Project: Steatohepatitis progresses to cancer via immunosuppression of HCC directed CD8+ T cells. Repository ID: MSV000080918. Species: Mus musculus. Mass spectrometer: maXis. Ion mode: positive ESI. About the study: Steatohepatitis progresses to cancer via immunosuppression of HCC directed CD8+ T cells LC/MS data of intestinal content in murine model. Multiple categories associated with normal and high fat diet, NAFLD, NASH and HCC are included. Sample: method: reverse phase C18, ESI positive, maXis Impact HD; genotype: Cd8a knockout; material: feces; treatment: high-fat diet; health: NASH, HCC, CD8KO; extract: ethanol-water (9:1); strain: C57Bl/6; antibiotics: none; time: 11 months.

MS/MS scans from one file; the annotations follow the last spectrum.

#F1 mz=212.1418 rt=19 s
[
125.0719,4%
167.1197,13% "C9H15N2O+"
195.1150,100% "C10H15N2O2+"
196.1160,7%
212.1413,65% "C10H18N3O2+ precursor"
]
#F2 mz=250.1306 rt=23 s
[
82.0657,5% "C5H8N+"
84.0472,5%
117.0536,5% "C5H9O3+"
118.0840,12%
119.0360,6% "C4H7O4+"
126.0577,12% "C6H8NO2+"
132.1033,7% "C6H14NO2+"
133.0622,5%
136.0617,38% "C4H10NO4+"
137.0470,16% "C4H9O5+"
138.0586,9%
142.0892,15% "C7H12NO2+"
144.0664,25% "C6H10NO3+"
158.0785,6%
168.0631,9%
186.0769,10% "C8H12NO4+"
186.1138,45% "C9H16NO3+"
190.0230,6%
193.0988,7%
196.0987,11% "C10H14NO3+"
200.2361,7%
204.0875,29% "C8H14NO5+"
204.1281,8%
214.1118,18%
232.1198,100% "C10H18NO5+"
233.1268,10%
235.0638,5%
250.1309,48% "C10H20NO6+ precursor"
]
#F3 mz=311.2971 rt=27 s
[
81.0698,12% "C6H9+"
83.0870,22% "C6H11+"
93.0716,9% "C7H9+"
95.0864,16% "C7H11+"
97.0658,20% "C6H9O+"
97.1031,32% "C7H13+"
111.1153,12%
115.0766,12% "C6H11O2+"
121.1022,16% "C9H13+"
122.1039,16%
123.1203,14%
125.0979,18% "C8H13O+"
125.1346,9% "C9H17+"
132.1037,17%
135.1180,20% "C10H15+"
149.1369,15%
163.1470,14%
179.1452,12%
213.1249,10%
223.2405,14%
246.2325,15%
247.2440,56% "C18H31+"
248.2507,14%
265.2521,60% "C18H33O+"
278.1040,11%
296.1193,13%
309.2835,26%
311.2965,100% "C20H39O2+ precursor"
]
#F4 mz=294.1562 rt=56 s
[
86.0958,6% "C5H12N+"
112.0274,8%
115.0398,5% "C5H7O3+"
116.1061,4% "C6H14NO+"
132.1064,11%
138.0550,4% "C7H8NO2+"
140.0394,5%
144.0669,5% "C6H10NO3+"
144.1069,5%
161.0695,4%
168.1091,4%
183.9977,4%
186.0817,5%
189.1381,5%
192.0458,6%
212.1248,7%
220.0783,7%
230.1456,43%
233.0453,4%
258.1318,15%
259.1585,6%
263.0490,4%
274.9722,7%
276.0834,5%
276.1141,14%
276.1455,100% "C12H22NO6+"
277.1535,16%
294.1580,44% "C12H24NO7+ precursor"
]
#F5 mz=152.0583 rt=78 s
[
110.0364,13% "C4H4N3O+"
126.0585,10%
135.0295,8% "C5H3N4O+"
152.0580,100% "C5H6N5O+ precursor"
]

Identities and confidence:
F1 (212.1418): The ion is C10H18N3O2+.
Possible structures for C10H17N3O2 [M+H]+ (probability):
- NCCCC1NC(=O)C2CCCN2C1=O (0.14)
- none of these (0.86)
F2 (250.1306): Ion C10H20NO6+, likely [M+H]+ of C10H19NO6; structure open.
Possible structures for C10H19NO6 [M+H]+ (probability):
- CC(C)C(NCC(=O)C(O)C(O)CO)C(=O)O (0.23)
- O=C(O)C1CCCN1CC(O)C(O)C(O)CO (0.09)
- Conagenin, CC(O)C(C)C(O)C(=O)NC(C)(CO)C(=O)O (0.04)
- none of these (0.64)
F3 (311.2971): The ion is C20H39O2+. Likely class: Fatty Acyls.
F4 (294.1562): Ion C12H24NO7+, likely [M+H]+ of C12H23NO7; structure open.
Possible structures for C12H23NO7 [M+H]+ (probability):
- CC(C)CC(NC(C=O)C(O)C(O)C(O)CO)C(=O)O (0.10)
- none of these (0.90)
F5 (152.0583): The ion is C5H6N5O+.
